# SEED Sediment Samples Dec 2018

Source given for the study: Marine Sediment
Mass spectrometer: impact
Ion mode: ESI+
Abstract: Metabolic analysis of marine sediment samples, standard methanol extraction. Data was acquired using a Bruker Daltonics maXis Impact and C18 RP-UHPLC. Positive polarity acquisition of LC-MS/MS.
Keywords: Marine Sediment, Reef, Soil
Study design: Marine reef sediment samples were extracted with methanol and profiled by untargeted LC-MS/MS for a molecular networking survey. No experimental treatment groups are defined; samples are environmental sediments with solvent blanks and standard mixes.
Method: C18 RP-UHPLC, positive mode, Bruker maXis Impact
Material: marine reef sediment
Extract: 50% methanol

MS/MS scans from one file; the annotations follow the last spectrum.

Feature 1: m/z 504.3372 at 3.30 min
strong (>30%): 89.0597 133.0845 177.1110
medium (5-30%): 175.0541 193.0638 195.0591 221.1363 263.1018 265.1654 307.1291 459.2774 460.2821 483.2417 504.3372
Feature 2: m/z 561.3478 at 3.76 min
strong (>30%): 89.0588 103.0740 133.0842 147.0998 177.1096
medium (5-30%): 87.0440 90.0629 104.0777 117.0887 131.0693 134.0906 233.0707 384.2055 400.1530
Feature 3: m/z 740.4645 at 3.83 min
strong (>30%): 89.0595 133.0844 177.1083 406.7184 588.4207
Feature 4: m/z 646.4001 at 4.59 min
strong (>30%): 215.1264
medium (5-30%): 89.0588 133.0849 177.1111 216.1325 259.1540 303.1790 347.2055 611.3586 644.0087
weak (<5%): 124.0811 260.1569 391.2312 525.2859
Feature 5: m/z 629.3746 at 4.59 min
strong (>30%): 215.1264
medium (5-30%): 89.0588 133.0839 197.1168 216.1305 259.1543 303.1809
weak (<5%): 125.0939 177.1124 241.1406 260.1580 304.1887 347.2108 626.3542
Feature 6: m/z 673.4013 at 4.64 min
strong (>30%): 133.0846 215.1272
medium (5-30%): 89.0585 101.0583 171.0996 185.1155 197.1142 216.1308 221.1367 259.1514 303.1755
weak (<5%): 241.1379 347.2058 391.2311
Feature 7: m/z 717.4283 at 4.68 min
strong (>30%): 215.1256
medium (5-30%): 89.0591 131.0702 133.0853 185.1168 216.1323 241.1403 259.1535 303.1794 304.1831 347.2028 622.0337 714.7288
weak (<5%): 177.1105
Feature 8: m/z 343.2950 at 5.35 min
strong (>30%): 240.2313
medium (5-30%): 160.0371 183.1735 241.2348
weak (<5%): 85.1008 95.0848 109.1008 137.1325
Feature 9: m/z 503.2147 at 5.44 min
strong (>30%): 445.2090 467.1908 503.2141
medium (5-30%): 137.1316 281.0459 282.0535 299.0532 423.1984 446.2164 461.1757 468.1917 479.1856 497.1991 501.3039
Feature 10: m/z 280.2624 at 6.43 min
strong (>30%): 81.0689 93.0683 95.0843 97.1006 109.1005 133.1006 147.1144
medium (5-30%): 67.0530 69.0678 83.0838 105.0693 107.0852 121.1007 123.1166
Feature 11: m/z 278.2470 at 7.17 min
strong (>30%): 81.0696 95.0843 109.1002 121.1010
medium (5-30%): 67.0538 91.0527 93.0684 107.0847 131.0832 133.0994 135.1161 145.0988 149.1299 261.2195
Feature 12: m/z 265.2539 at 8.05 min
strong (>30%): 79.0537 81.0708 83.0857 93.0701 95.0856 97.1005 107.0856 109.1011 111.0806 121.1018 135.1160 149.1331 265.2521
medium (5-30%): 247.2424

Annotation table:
1 (504.3372): Likely formula C22H46O11 ([M+NH4]+, ion C22H50NO11+). Class: Organooxygen compounds.
Assigned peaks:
  89.0597 = C4H9O2+
  133.0845 = C6H13O3+
  177.1110 = C8H17O4+
  193.0638 = C14H9O+
  221.1363 = C10H21O5+
  459.2774 = C20H43O11+ (loss of C2H7N)
  504.3372 = precursor
Chance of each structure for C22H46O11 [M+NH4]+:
  CCOCCOCCOCCOCCOCCOCCOCCOCCOCCOCCO 43%
  other 57%
2 (561.3478): Composition C25H53O13+; not identified further. This ion alone may not settle the call.
Assigned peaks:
  87.0440 = C4H7O2+
  89.0588 = C4H9O2+
  103.0740 = C5H11O2+
  131.0693 = C6H11O3+
  133.0842 = C6H13O3+
  147.0998 = C7H15O3+
3 (740.4645): [M+NH4]+ of C32H66O17: HO-PEG16-OH, OCCOCCOCCOCCOCCOCCOCCOCCOCCOCCOCCOCCOCCOCCOCCOCCO. Class: Organooxygen compounds.
Assigned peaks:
  89.0595 = C4H9O2+ from *CCOCCO
  133.0844 = C6H13O3+ from *CCOCCOCCO
Chance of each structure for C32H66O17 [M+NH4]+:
  HO-PEG16-OH, OCCOCCOCCOCCOCCOCCOCCOCCOCCOCCOCCOCCOCCOCCOCCOCCO 92%
  other 8%
4 (646.4001): Likely formula C29H56O14 ([M+NH4]+, ion C29H60NO14+).
Assigned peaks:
  89.0588 = C4H9O2+
  133.0849 = C6H13O3+
  177.1111 = C8H17O4+
  215.1264 = C11H19O4+
  303.1790 = C15H27O6+
  347.2055 = C17H31O7+
  611.3586 = C29H55O13+ (loss of H2O + NH3)
Chance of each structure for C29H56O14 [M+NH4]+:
  O=C(O)CCCCCCCC(=O)OCCOCCOCCOCCOCCOCCOCCOCCOCCOCCO (in silico) 16%
  other 84%
5 (629.3746): Composition C29H57O14+; not identified further. This ion alone may not settle the call.
Assigned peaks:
  89.0588 = C4H9O2+
  197.1168 = C11H17O3+
  215.1264 = C11H19O4+
6 (673.4013): Likely formula C31H60O15 ([M+H]+, ion C31H61O15+).
Assigned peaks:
  89.0585 = C4H9O2+
  101.0583 = C5H9O2+
  133.0846 = C6H13O3+
  185.1155 = C10H17O3+
  215.1272 = C11H19O4+
  221.1367 = C10H21O5+
  347.2058 = C17H31O7+
  391.2311 = C19H35O8+
Chance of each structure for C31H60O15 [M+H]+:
  O=C(O)CCCCCCCC(=O)OCCOCCOCCOCCOCCOCCOCCOCCOCCOCCOCCO (in silico) 22%
  other 78%
7 (717.4283): Likely formula C33H64O16 ([M+H]+, ion C33H65O16+).
Assigned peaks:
  89.0591 = C4H9O2+
  131.0702 = C6H11O3+
  133.0853 = C6H13O3+
  177.1105 = C8H17O4+
  185.1168 = C10H17O3+
  215.1256 = C11H19O4+
  259.1535 = C13H23O5+
  303.1794 = C15H27O6+
Chance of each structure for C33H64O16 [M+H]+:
  O=C(O)CCCCCCCC(=O)OCCOCCOCCOCCOCCOCCOCCOCCOCCOCCOCCOCCO (in silico) 9%
  O=C(CCCCCCCC(=O)OCCOCCOCCOCCOCCOCCO)OCCOCCOCCOCCOCCOCCO (in silico) 3%
  other 88%
8 (343.2950): Composition C19H39N2O3+; not identified further. Class: Carboxylic acids and derivatives.
Assigned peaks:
  109.1008 = C8H13+
  183.1735 = C12H23O+
  240.2313 = C15H30NO+
9 (503.2147): Likely formula C27H32N2O6 ([M+Na]+, ion C27H32N2NaO6+). Class: Benzene and substituted derivatives. This ion alone may not settle the call.
Assigned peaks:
  137.1316 = C10H17+
  299.0532 = C16H11O6+
  423.1984 = C23H30NNaO5+•
  503.2141 = precursor
10 (280.2624): Composition C18H34NO+; not identified further. Class: Fatty Acyls.
Assigned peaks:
  67.0530 = C5H7+
  81.0689 = C6H9+
  95.0843 = C7H11+
  97.1006 = C7H13+
  105.0693 = C8H9+
  107.0852 = C8H11+
  109.1005 = C8H13+
  121.1007 = C9H13+
  123.1166 = C9H15+
  133.1006 = C10H13+
11 (278.2470): Composition C18H32NO+; not identified further.
Assigned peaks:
  67.0538 = C5H7+
  81.0696 = C6H9+
  91.0527 = C7H7+
  93.0684 = C7H9+
  95.0843 = C7H11+
  107.0847 = C8H11+
  109.1002 = C8H13+
  121.1010 = C9H13+
  135.1161 = C10H15+
  261.2195 = C18H29O+ (loss of NH3)
12 (265.2539): Composition C18H33O+; not identified further. Class: Fatty Acyls.
Assigned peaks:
  79.0537 = C6H7+
  83.0857 = C6H11+
  93.0701 = C7H9+
  95.0856 = C7H11+
  97.1005 = C7H13+
  107.0856 = C8H11+
  109.1011 = C8H13+
  111.0806 = C7H11O+
  135.1160 = C10H15+
  265.2521 = precursor
